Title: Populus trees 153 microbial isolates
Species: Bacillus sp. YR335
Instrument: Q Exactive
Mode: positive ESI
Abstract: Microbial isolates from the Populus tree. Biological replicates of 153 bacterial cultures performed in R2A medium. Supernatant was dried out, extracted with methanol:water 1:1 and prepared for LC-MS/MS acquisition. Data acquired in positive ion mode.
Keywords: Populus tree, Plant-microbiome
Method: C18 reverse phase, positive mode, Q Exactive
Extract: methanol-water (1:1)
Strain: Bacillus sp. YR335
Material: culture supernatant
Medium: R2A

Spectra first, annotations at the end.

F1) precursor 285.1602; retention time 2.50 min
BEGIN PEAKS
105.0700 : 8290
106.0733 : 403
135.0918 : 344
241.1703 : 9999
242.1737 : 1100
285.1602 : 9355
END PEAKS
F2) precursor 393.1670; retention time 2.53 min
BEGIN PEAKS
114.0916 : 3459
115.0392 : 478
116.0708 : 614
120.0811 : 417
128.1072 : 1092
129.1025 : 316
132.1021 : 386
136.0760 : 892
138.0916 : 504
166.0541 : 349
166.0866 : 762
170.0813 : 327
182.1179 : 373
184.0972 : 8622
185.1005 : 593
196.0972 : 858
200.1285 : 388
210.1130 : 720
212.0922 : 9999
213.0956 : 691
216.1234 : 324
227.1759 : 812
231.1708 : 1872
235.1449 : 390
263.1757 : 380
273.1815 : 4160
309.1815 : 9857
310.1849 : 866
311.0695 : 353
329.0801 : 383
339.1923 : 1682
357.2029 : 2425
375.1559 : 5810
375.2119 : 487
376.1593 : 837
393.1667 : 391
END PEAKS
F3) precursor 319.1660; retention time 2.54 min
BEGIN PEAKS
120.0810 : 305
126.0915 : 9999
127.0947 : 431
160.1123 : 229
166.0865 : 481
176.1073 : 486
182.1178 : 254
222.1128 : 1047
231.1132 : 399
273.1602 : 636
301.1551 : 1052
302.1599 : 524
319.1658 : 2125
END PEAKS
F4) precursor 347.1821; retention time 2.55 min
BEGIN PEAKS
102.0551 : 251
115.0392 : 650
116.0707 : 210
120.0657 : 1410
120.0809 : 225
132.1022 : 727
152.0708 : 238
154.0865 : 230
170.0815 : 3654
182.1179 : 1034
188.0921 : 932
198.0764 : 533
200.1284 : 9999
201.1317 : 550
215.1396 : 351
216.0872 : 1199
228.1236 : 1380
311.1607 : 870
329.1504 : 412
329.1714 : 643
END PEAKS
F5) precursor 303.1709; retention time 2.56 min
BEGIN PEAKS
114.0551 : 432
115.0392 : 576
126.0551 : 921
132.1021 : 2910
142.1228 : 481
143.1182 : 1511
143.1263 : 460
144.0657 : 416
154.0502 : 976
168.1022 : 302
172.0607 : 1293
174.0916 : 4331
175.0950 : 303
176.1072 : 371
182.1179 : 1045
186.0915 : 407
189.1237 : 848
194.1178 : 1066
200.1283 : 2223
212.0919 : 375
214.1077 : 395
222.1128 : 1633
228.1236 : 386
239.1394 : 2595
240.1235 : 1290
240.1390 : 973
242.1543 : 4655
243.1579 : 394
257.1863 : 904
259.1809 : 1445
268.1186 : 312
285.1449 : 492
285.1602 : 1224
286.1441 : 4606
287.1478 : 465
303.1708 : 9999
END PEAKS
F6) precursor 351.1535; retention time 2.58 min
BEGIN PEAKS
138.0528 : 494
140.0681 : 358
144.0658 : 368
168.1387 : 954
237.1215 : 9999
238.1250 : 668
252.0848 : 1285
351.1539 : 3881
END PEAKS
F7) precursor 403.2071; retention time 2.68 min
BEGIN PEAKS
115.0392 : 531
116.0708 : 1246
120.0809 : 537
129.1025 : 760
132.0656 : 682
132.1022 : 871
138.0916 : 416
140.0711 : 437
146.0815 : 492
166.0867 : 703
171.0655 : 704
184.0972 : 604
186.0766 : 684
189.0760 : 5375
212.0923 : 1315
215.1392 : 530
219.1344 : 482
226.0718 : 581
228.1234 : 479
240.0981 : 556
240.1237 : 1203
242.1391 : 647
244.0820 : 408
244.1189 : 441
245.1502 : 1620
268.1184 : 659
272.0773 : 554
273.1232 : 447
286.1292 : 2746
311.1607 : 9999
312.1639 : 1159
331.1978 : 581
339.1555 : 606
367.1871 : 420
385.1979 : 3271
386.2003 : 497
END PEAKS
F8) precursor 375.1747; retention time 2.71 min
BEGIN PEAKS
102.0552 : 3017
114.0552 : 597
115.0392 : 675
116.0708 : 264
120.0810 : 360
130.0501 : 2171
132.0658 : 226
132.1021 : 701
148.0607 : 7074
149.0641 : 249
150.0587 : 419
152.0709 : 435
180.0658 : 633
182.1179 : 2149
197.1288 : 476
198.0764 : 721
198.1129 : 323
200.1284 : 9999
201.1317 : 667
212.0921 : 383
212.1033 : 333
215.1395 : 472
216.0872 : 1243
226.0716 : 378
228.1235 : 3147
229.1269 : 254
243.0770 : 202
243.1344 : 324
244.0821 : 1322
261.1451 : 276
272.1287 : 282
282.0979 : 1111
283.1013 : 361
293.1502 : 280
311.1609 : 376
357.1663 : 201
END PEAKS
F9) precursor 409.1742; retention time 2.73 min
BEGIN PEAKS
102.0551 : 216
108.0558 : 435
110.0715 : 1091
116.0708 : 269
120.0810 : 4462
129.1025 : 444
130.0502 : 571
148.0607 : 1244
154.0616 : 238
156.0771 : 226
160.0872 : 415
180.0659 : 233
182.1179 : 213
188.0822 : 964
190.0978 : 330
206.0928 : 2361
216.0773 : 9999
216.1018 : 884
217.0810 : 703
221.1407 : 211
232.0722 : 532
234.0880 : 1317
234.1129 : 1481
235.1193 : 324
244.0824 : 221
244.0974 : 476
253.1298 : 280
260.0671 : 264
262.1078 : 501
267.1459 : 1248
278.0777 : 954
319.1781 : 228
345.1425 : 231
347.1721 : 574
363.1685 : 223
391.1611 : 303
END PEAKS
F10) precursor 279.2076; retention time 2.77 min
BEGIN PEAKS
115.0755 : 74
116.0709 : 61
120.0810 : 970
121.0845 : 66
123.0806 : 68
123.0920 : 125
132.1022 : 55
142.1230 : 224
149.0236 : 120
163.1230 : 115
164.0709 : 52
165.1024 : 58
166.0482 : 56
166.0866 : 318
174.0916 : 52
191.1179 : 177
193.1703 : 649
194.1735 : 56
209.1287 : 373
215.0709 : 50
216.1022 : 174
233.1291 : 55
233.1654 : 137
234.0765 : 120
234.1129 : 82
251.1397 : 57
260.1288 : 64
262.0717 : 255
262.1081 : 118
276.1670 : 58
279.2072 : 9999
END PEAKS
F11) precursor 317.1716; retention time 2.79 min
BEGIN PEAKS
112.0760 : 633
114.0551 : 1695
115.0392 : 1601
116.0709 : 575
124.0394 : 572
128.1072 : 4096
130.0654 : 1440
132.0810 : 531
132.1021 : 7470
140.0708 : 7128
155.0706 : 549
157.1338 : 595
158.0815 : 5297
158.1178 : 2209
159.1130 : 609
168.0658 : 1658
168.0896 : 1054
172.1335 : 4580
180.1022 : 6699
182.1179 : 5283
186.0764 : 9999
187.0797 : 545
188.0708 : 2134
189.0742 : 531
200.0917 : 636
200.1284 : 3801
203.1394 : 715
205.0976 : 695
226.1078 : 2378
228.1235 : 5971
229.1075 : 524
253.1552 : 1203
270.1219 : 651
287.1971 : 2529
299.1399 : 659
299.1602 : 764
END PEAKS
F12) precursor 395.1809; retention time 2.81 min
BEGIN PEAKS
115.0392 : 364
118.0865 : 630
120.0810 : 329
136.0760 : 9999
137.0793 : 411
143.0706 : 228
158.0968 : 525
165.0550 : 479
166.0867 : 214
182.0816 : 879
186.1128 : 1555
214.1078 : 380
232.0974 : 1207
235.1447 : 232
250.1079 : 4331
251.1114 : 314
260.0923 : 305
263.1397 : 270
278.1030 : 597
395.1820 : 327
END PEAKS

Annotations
F1 (285.1602): Ion formula C17H21N2O2+; adduct and structure open.
F2 (393.1670): C19H25N2O7+; most likely C19H24N2O7 as [M+H]+. No structure assigned. Likely class: Carboxylic acids and derivatives.
F3 (319.1660): C17H23N2O4+; most likely C17H22N2O4 as [M+H]+. No structure assigned. Likely class: Carboxylic acids and derivatives.
F4 (347.1821): Fragments: 228.1236 C11H18NO4+, 216.0872 C9H14NO5+, 200.1284 C10H18NO3+, 170.0815 C8H12NO3+. C15H27N2O7+; most likely C15H26N2O7 as [M+H]+. No structure assigned. Likely class: Carboxylic acids and derivatives.
F5 (303.1709): Ion formula C17H23N2O3+; adduct and structure open.
F6 (351.1535): Fragment formulas: 252.0848 C10H15NNaO5+, 237.1215 C10H18N2NaO3+, 168.1387 C10H18NO+, 138.0528 C5H9NNaO2+. C15H24N2NaO6+; most likely C15H24N2O6 as [M+Na]+. No structure assigned. Likely class: Carboxylic acids and derivatives.
F7 (403.2071): C18H31N2O8+; most likely C18H30N2O8 as [M+H]+. No structure assigned. Likely class: Carboxylic acids and derivatives.
F8 (375.1747): C16H27N2O8+; most likely C16H26N2O8 as [M+H]+. No structure assigned. Likely class: Carboxylic acids and derivatives.
F9 (409.1742): Formula C16H21FN8O4 ([M+H]+), rings plus double bonds: 10. No structure assigned.
F10 (279.2076): Ion formula C16H27N2O2+; adduct and structure open. Possibly formed in the source.
F11 (317.1716): C14H25N2O6+; most likely C14H24N2O6 as [M+H]+. No structure assigned. Likely class: Carboxylic acids and derivatives.
F12 (395.1809): C19H27N2O7+; most likely C19H26N2O7 as [M+H]+. No structure assigned. Likely class: Carboxylic acids and derivatives.
